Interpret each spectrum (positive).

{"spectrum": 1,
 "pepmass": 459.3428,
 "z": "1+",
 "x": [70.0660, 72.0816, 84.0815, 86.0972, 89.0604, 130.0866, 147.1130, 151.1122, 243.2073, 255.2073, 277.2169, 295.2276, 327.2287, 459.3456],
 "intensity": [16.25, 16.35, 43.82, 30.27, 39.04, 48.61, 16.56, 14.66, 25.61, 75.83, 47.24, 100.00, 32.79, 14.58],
 "annotation": ["C4H8N+", "C4H10N+", "C5H10N+", "C5H12N+", "", "C6H12NO2+", "C6H15N2O2+", "C10H15O+", "C13H27N2O2+", "C14H27N2O2+", "", "C18H31O3+", "C17H31N2O4+", "precursor"]}
Assignment: Ion C24H47N2O6+, likely [M+H]+ of C24H46N2O6; structure open. Retention 10.0 min.

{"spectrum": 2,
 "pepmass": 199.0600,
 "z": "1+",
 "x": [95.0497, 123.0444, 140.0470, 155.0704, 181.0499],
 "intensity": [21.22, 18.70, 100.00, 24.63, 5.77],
 "annotation": ["C6H7O+", "C7H7O2+", "C7H8O3+•", "C8H11O3+", "C9H9O4+"]}
Assignment: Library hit: Syringic acid; C9H10O5; [M+H]+; COc1cc(C(=O)O)cc(OC)c1O. Compound class: Benzene and substituted derivatives. Retention 10.0 min.

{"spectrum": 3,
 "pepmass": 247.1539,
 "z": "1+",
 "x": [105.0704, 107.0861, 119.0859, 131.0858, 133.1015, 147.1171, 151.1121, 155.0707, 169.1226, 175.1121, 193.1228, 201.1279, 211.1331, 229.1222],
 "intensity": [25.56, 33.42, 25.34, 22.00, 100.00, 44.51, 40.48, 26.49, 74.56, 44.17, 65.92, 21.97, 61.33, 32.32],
 "annotation": ["C8H9+", "C8H11+", "C9H11+", "C10H11+", "C10H13+", "C11H15+", "C10H15O+", "", "C10H17O2+", "C12H15O+", "C12H17O2+", "", "C12H19O3+", ""]}
Assignment: Ion C12H23O5+, likely [M+H]+ of C12H22O5; structure open. Retention 10.0 min.

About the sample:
Organism: Mus musculus
Acquired on: Q-Exactive
Study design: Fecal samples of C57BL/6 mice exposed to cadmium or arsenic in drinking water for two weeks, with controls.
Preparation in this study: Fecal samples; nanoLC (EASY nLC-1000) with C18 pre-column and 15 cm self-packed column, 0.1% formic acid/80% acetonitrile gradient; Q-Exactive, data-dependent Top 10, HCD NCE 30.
Time: 2 weeks exposure
Medium: drinking water
Method: nanoLC Q-Exactive positive DDA
Material: feces
Strain: C57BL/6
Title: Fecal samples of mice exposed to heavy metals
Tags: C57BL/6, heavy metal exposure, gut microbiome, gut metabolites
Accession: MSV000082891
